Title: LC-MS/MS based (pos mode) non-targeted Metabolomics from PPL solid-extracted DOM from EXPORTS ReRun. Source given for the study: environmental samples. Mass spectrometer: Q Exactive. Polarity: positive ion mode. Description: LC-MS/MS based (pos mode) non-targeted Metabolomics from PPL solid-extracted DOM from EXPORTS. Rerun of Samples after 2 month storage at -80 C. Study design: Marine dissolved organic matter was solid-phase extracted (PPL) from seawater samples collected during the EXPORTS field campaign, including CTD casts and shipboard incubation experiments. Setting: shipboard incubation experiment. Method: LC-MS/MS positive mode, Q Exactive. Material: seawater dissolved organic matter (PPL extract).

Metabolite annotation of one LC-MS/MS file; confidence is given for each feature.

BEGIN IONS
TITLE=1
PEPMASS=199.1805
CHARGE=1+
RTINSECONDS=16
72.0452 5 C3H6NO+
74.0971 100 C4H12N+
83.0861 8 C6H11+
100.0761 29 C5H10NO+ (loss of C6H13N)
117.1026 3
199.1803 21 precursor
END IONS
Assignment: Likely formula C11H22N2O ([M+H]+, ion C11H23N2O+). Likely class: Organic carbonic acids and derivatives.
Possible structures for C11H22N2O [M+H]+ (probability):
  3-cyclohexyl-1,1-diethylurea, CCN(CC)C(=O)NC1CCCCC1 (20%)
  none of these (80%)

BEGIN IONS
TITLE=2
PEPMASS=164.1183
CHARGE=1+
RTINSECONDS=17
55.0549 5 C4H7+
82.0657 21 C5H8N+ (loss of C4H6N2)
88.0218 3
123.0918 48 C7H11N2+ (loss of C2H3N)
164.1183 100 precursor
END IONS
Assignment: Ion formula C9H14N3+; adduct and structure open.

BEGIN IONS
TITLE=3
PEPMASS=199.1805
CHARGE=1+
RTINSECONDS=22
72.0450 6 C3H6NO+
74.0970 100 C4H12N+
83.0861 6 C6H11+
100.0761 38 C5H10NO+ (loss of C6H13N)
199.1804 20 precursor
END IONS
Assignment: Likely formula C11H22N2O ([M+H]+, ion C11H23N2O+).
Possible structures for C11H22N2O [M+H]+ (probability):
  3-cyclohexyl-1,1-diethylurea, CCN(CC)C(=O)NC1CCCCC1 (20%)
  none of these (80%)

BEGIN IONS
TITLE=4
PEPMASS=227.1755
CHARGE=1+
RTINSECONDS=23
55.0549 6 C4H7+
83.0859 8 C6H11+
100.1124 100 C6H14N+
119.0886 3
123.8722 3
209.1646 17 C12H21N2O+ (loss of H2O)
221.9046 14
224.9920 5
227.1763 19 precursor
END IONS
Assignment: Ion formula C12H23N2O2+; adduct and structure open.
Possible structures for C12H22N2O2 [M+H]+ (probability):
  1,8-diazacyclotetradecane-2,7-dione, O=C1CCCCC(=O)NCCCCCCN1 (40%)
  none of these (60%)

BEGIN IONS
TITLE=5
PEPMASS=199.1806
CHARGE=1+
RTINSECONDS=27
72.0451 6 C3H6NO+
74.0970 100 C4H12N+
83.0861 6 C6H11+
100.0761 33 C5H10NO+ (loss of C6H13N)
199.1804 24 precursor
END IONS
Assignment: Likely formula C11H22N2O ([M+H]+, ion C11H23N2O+).
Possible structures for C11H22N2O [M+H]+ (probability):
  3-cyclohexyl-1,1-diethylurea, CCN(CC)C(=O)NC1CCCCC1 (20%)
  none of these (80%)

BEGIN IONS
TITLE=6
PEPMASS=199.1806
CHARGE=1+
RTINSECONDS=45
72.0451 6 C3H6NO+
74.0970 100 C4H12N+
80.9481 4
83.0858 6 C6H11+
100.0760 28 C5H10NO+ (loss of C6H13N)
101.0257 4
176.0322 5
180.9822 4
194.0429 9
199.1804 24 precursor
END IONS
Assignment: Likely formula C11H22N2O ([M+H]+, ion C11H23N2O+). Likely class: Organic carbonic acids and derivatives.
Possible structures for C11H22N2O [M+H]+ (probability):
  3-cyclohexyl-1,1-diethylurea, CCN(CC)C(=O)NC1CCCCC1 (20%)
  none of these (80%)

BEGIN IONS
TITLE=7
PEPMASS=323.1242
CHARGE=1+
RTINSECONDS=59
74.0971 52 C4H12N+
216.1022 7 C13H14NO2+
233.0910 7
237.9705 13
277.0828 8 C13H13N2O5+ (loss of C2H6O)
277.1172 10
305.0766 9
305.1133 28 C15H17N2O5+ (loss of H2O)
305.1491 10
323.1233 100 precursor
END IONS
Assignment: Ion formula C15H19N2O6+; adduct and structure open.

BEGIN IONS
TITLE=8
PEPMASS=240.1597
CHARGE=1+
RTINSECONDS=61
70.0658 2 C4H8N+
168.1383 2 C10H18NO+ (loss of C3H4O2)
180.1378 3 C11H18NO+ (loss of C2H4O2)
181.0974 2
194.1171 4 C11H16NO2+ (loss of C2H6O)
219.9731 6
222.0746 2
222.1131 3
222.1491 9 C13H20NO2+ (loss of H2O)
240.1591 100 precursor
END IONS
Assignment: Ion formula C13H22NO3+; adduct and structure open.
Possible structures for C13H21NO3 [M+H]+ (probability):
  isoetharine, CCC(NC(C)C)C(O)c1ccc(O)c(O)c1 (15%)
  none of these (85%)

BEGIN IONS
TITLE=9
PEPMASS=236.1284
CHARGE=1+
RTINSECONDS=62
113.9636 2
162.0909 2 C10H12NO+ (loss of C3H6O2)
176.1066 2 C11H14NO+ (loss of C2H4O2)
190.0861 2 C11H12NO2+ (loss of C2H6O)
190.1222 2 C12H16NO+ (loss of CH2O2)
192.1012 4
218.0801 2
218.1172 11 C13H16NO2+ (loss of H2O)
218.1544 2
236.1276 100 precursor
END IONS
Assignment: Ion formula C13H18NO3+; adduct and structure open.

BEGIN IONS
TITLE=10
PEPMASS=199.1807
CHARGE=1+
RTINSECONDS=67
55.0549 3
72.0449 5 C3H6NO+
74.0970 100 C4H12N+
83.0859 10 C6H11+
100.0761 32 C5H10NO+ (loss of C6H13N)
194.0428 8
199.1807 27 precursor
END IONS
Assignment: Likely formula C11H22N2O ([M+H]+, ion C11H23N2O+). Likely class: Organic carbonic acids and derivatives.
Possible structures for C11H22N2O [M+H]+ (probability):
  3-cyclohexyl-1,1-diethylurea, CCN(CC)C(=O)NC1CCCCC1 (20%)
  none of these (80%)

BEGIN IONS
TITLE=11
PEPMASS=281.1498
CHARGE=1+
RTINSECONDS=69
128.0191 2
136.0748 2
221.1278 3
225.2871 2
235.1075 2 C12H15N2O3+ (loss of C2H6O)
245.1285 46 C14H17N2O2+ (loss of 2 H2O)
263.1030 5
263.1386 32
266.9982 2
281.1496 100 precursor
END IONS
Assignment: Ion formula C14H21N2O4+; adduct and structure open.
Possible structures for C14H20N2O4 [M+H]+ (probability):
  NCCCC(NC(Cc1ccccc1)C(=O)O)C(=O)O (16%)
  2,5-bis(propylamino)terephthalic acid, CCCNc1cc(C(=O)O)c(NCCC)cc1C(=O)O (9%)
  none of these (75%)

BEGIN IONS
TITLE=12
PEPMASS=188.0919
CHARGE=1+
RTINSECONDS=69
83.0498 16 C5H7O+
84.0448 23 C4H6NO+
86.0606 9 C4H8NO+
110.0602 14 C6H8NO+ (loss of C2H6O3)
111.0444 51 C6H7O2+ (loss of C2H7NO2)
126.0551 14 C6H8NO2+ (loss of C2H6O2)
128.0707 100 C6H10NO2+ (loss of C2H4O2)
167.0552 12
170.0809 28 C8H12NO3+ (loss of H2O)
188.0909 8 precursor
END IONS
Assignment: Ion formula C8H14NO4+; adduct and structure open. Likely class: Organooxygen compounds. Possibly formed in the source.

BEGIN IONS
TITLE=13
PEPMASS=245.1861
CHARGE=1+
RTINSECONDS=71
74.0605 9 C3H8NO+
74.0969 15 C4H12N+
100.1124 100 C6H14N+
128.0194 17
144.0656 41 C6H10NO3+
198.9259 16
203.1027 31
209.1647 16 C12H21N2O+ (loss of 2 H2O)
216.9361 12
245.1865 32 precursor
END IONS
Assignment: Likely formula C12H24N2O3 ([M+H]+, ion C12H25N2O3+).
Possible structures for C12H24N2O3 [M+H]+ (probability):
  6-(6-aminohexylamino)-6-oxohexanoic acid, NCCCCCCNC(=O)CCCCC(=O)O (in silico) (19%)
  none of these (81%)

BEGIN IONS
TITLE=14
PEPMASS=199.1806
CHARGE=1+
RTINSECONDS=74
55.0550 4 C4H7+
72.0449 6 C3H6NO+
74.0970 100 C4H12N+
83.0859 5 C6H11+
100.0760 29 C5H10NO+ (loss of C6H13N)
154.0860 3
199.1799 23 precursor
END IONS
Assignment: Likely formula C11H22N2O ([M+H]+, ion C11H23N2O+).
Possible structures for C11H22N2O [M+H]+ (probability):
  3-cyclohexyl-1,1-diethylurea, CCN(CC)C(=O)NC1CCCCC1 (20%)
  none of these (80%)

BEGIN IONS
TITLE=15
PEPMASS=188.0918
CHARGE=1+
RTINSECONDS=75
84.0449 100 C4H6NO+
86.0602 16 C4H8NO+
96.0447 16 C5H6NO+ (loss of C3H8O3)
114.0551 29 C5H8NO2+ (loss of C3H6O2)
126.0552 67 C6H8NO2+ (loss of C2H6O2)
128.0708 74 C6H10NO2+ (loss of C2H4O2)
146.0812 43 C6H12NO3+ (loss of C2H2O)
156.0655 23 C7H10NO3+ (loss of CH4O)
167.0552 27
188.0935 22 precursor
END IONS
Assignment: Ion formula C8H14NO4+; adduct and structure open.

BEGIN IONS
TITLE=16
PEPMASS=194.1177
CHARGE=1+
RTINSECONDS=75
58.0658 5 C3H8N+
72.9375 3
113.9640 8
121.0886 5 C8H11N+•
131.9743 5
135.0440 14 C8H7O2+ (loss of C3H9N)
148.0753 4 C9H10NO+ (loss of C2H6O)
176.0698 6
176.1073 8 C11H14NO+ (loss of H2O)
194.1174 100 precursor
END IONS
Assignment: Ion formula C11H16NO2+; adduct and structure open.

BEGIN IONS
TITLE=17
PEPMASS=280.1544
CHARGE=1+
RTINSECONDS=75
74.0968 3 C4H12N+
138.1275 13 C9H16N+
178.1223 4 C11H16NO+
190.0865 3 C11H12NO2+ (loss of C4H10O2)
220.1330 5 C13H18NO2+ (loss of C2H4O2)
234.1487 4 C14H20NO2+ (loss of CH2O2)
262.1072 10
262.1437 4 C15H20NO3+ (loss of H2O)
274.8989 3
280.1541 100 precursor
END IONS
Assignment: Ion formula C15H22NO4+; adduct and structure open.

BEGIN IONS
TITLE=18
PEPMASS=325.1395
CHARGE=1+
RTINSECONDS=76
74.0970 20 C4H12N+
221.8711 15
261.1225 13
279.0964 23
279.1319 12
289.0791 15
289.1157 11
307.0920 26
307.1295 32 C15H19N2O5+ (loss of H2O)
325.1390 100 precursor
END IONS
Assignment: Ion formula C15H21N2O6+; adduct and structure open.

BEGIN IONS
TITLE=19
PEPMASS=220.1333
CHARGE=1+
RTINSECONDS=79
85.0649 2 C5H9O+
113.0593 4 C6H9O2+
113.9617 1
162.0911 5 C10H12NO+ (loss of C3H6O)
189.0652 2
192.0640 2
202.0870 2
202.1223 2 C13H16NO+ (loss of H2O)
220.1329 100 precursor
END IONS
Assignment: Ion formula C13H18NO2+; adduct and structure open.

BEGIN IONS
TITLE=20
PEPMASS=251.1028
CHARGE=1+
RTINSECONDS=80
146.0963 3 C10H12N+
161.1074 19 C10H13N2+ (loss of C2H2O4)
189.1032 15 C11H13N2O+ (loss of CH2O3)
205.0970 4 C11H13N2O2+ (loss of CH2O2)
207.1132 6 C11H15N2O2+ (loss of CO2)
215.1188 5
219.1125 5
233.0917 29 C12H13N2O3+ (loss of H2O)
233.1284 26
251.1026 100 precursor
END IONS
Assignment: Ion formula C12H15N2O4+; adduct and structure open.

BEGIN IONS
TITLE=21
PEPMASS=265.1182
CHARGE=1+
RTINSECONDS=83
173.1071 10 C11H13N2+ (loss of C2H4O4)
174.1148 11 C11H14N2+•
175.1224 5
191.1181 13 C11H15N2O+ (loss of C2H2O3)
219.1131 31 C12H15N2O2+ (loss of CH2O2)
222.0661 7
237.1228 8
247.1076 33 C13H15N2O3+ (loss of H2O)
247.1440 12
265.1183 100 precursor
END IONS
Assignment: Ion formula C13H17N2O4+; adduct and structure open.

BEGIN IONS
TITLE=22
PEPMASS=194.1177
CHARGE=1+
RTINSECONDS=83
58.0657 6 C3H8N+
113.9638 8
121.0886 5 C8H11N+•
131.9743 7
135.0439 17 C8H7O2+ (loss of C3H9N)
148.1119 10 C10H14N+ (loss of CH2O2)
162.0550 4
166.0862 6 C9H12NO2+ (loss of C2H4)
176.1070 25 C11H14NO+ (loss of H2O)
194.1175 100 precursor
END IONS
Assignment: Ion formula C11H16NO2+; adduct and structure open.

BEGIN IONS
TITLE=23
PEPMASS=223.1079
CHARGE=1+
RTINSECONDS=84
163.0867 4 C9H11N2O+ (loss of C2H4O2)
177.1022 8 C10H13N2O+ (loss of CH2O2)
178.0861 4 C10H12NO2+ (loss of CH3NO)
179.0811 4 C9H11N2O2+ (loss of C2H4O)
195.0780 4
205.0977 15 C11H13N2O2+ (loss of H2O)
205.1334 8
206.1191 5
218.9708 13
223.1078 100 precursor
END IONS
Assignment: Ion formula C11H15N2O3+; adduct and structure open.

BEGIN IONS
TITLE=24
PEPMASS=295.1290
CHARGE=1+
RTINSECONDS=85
147.0807 7 C10H11O+
206.1173 7 C12H16NO2+ (loss of C2H3NO3)
231.1124 11 C13H15N2O2+ (loss of CH2O2 + H2O)
233.1284 8 C13H17N2O2+ (loss of CH2O3)
249.0872 11 C12H13N2O4+ (loss of C2H6O)
249.1229 14
259.1072 11
277.0818 13
277.1181 43 C14H17N2O4+ (loss of H2O)
295.1286 100 precursor
END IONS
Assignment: Ion formula C14H19N2O5+; adduct and structure open.

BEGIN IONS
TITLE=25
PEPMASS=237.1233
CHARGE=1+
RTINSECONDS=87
115.9643 14
121.0762 13 C7H9N2+
122.0597 15 C7H8NO+
140.0709 18 C7H10NO2+ (loss of C5H7NO)
175.1233 6 C11H15N2+ (loss of CH2O3)
201.1028 9 C12H13N2O+ (loss of 2 H2O)
219.0760 12
219.1133 24 C12H15N2O2+ (loss of H2O)
220.0963 6
237.1238 100 precursor
END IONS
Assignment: Ion formula C12H17N2O3+; adduct and structure open.

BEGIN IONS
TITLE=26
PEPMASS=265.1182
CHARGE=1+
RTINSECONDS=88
136.0753 3 C8H10NO+
147.0801 3 C10H11O+
173.1073 5 C11H13N2+ (loss of C2H4O4)
219.1136 15 C12H15N2O2+ (loss of CH2O2)
221.1270 8
229.0952 3
247.1075 36 C13H15N2O3+ (loss of H2O)
247.1418 7
248.0913 3
265.1184 100 precursor
END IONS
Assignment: Ion formula C13H17N2O4+; adduct and structure open.

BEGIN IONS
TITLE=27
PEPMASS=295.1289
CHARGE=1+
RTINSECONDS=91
164.0707 8 C9H10NO2+
231.1129 9 C13H15N2O2+ (loss of CH2O2 + H2O)
232.0970 11 C13H14NO3+ (loss of CH5NO2)
234.1119 8
249.1235 16 C13H17N2O3+ (loss of CH2O2)
259.1077 11 C14H15N2O3+ (loss of 2 H2O)
277.0814 13
277.1184 52 C14H17N2O4+ (loss of H2O)
277.1554 13
295.1292 100 precursor
END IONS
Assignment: Ion formula C14H19N2O5+; adduct and structure open.

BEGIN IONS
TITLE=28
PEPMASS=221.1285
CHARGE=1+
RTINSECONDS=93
73.0474 4
91.0583 7
146.0843 14 C9H10N2+•
160.0994 4
161.1075 4 C10H13N2+ (loss of C2H4O2)
175.0750 4 C11H11O2+ (loss of CH6N2)
175.1231 39 C11H15N2+ (loss of CH2O2)
188.0945 4
203.1179 85 C12H15N2O+ (loss of H2O)
221.1285 100 precursor
END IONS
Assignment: Ion formula C12H17N2O2+; adduct and structure open.

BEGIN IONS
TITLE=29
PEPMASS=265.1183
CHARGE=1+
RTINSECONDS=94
173.0598 6 C11H9O2+ (loss of C2H8N2O2)
202.0863 8 C12H12NO2+ (loss of CH5NO2)
219.1151 13
220.0961 11
229.0966 6
247.0757 5
247.1075 30 C13H15N2O3+ (loss of H2O)
247.1438 14
248.0916 10 C13H14NO4+ (loss of NH3)
265.1190 100 precursor
END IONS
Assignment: Ion formula C13H17N2O4+; adduct and structure open.

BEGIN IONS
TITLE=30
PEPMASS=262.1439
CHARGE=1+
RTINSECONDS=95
86.0606 3 C4H8NO+
102.0551 4 C4H8NO2+
216.1020 3 C13H14NO2+ (loss of C2H6O)
216.1390 2 C14H18NO+ (loss of CH2O2)
222.8487 3
222.8698 3
244.1334 9 C15H18NO2+ (loss of H2O)
244.1653 2
244.9601 3
262.1432 100 precursor
END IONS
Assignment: Ion formula C15H20NO3+; adduct and structure open.
Possible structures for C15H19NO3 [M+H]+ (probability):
  CCN(CC)c1ccc2c(C)c(CO)c(=O)oc2c1 (14%)
  2-[2-oxo-1-(3-phenylpropyl)pyrrolidin-3-yl]acetic acid, O=C(O)CC1CCN(CCCc2ccccc2)C1=O (4%)
  C=CC(CO)c1cc(C)c2c(c1O)C(C)(C)C(=O)N2 (3%)
  none of these (79%)

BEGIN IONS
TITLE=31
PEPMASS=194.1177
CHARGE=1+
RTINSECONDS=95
58.0659 8 C3H8N+
113.9640 8
134.0968 6 C9H12N+ (loss of C2H4O2)
135.0441 24 C8H7O2+ (loss of C3H9N)
148.0760 5 C9H10NO+ (loss of C2H6O)
162.0911 22 C10H12NO+ (loss of CH4O)
166.0865 5 C9H12NO2+ (loss of C2H4)
176.1071 14 C11H14NO+ (loss of H2O)
176.1439 5
194.1178 100 precursor
END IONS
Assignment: Ion formula C11H16NO2+; adduct and structure open.

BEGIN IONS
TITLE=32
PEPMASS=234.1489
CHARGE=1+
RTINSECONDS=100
111.0441 4 C6H7O2+
113.9641 6
126.0549 3 C6H8NO2+
128.0711 9 C6H10NO2+
131.9740 3
170.0812 8
174.1276 2 C12H16N+ (loss of C2H4O2)
188.1434 2 C13H18N+ (loss of CH2O2)
216.1380 4 C14H18NO+ (loss of H2O)
234.1485 100 precursor
END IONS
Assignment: Ion formula C14H20NO2+; adduct and structure open.

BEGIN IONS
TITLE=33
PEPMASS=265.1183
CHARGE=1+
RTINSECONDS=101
105.0700 6 C8H9+
159.0804 7 C11H11O+
162.0915 7 C10H12NO+
219.1147 6
220.0967 6 C12H14NO3+ (loss of CH3NO)
221.1288 6 C12H17N2O2+ (loss of CO2)
233.0911 6
247.1093 31 C13H15N2O3+ (loss of H2O)
247.1419 22
265.1182 100 precursor
END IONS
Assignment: Ion formula C13H17N2O4+; adduct and structure open.

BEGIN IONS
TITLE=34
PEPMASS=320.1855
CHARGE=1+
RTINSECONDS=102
74.0970 11 C4H12N+
176.1436 7 C12H18N+
220.9296 5
230.1537 9 C15H20NO+ (loss of C3H6O3)
246.1485 25 C15H20NO2+ (loss of C3H6O2)
258.1504 2 C16H20NO2+ (loss of C2H6O2)
302.1044 2
302.1424 3
303.0981 3
320.1859 100 precursor
END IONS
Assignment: Ion formula C18H26NO4+; adduct and structure open.

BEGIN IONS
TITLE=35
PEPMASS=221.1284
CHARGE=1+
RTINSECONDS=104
73.0471 5
91.0574 6
131.0859 3 C10H11+ (loss of C2H6N2O2)
161.0591 3
161.0955 3
175.0751 4 C11H11O2+ (loss of CH6N2)
175.1239 3 C11H15N2+ (loss of CH2O2)
193.1336 12 C11H17N2O+ (loss of CO)
203.1180 17 C12H15N2O+ (loss of H2O)
221.1284 100 precursor
END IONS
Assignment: Ion formula C12H17N2O2+; adduct and structure open.

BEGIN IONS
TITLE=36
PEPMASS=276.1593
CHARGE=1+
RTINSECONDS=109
74.0969 3 C4H12N+
218.1071 2
230.0806 2
230.1169 3
230.1546 2 C15H20NO+ (loss of CH2O2)
232.1339 2 C14H18NO2+ (loss of C2H4O)
258.1143 2
258.1487 5 C16H20NO2+ (loss of H2O)
258.1768 1
276.1589 100 precursor
END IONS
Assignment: Ion formula C16H22NO3+; adduct and structure open.

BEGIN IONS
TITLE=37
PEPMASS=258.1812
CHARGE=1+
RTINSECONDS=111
58.0658 87 C3H8N+
84.0816 7 C5H10N+
86.0606 19 C4H8NO+
128.1072 59 C7H14NO+
156.1020 100 C8H14NO2+
196.1328 18 C11H18NO2+ (loss of CH6N2O)
212.0908 7
213.1591 12
224.1283 12
241.1555 19 C12H21N2O3+ (loss of NH3)
END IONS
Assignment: Ion formula C12H24N3O3+; adduct and structure open.

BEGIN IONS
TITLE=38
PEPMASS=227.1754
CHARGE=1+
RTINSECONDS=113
69.0705 8 C5H9+
79.0548 3 C6H7+
96.0812 36 C6H10N+
97.0652 3 C6H9O+
100.1124 3 C6H14N+
113.1076 7 C6H13N2+
114.0916 29 C6H12NO+
115.0755 2 C6H11O2+
209.1648 21 C12H21N2O+ (loss of H2O)
227.1752 100 precursor
END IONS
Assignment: Ion formula C12H23N2O2+; adduct and structure open.
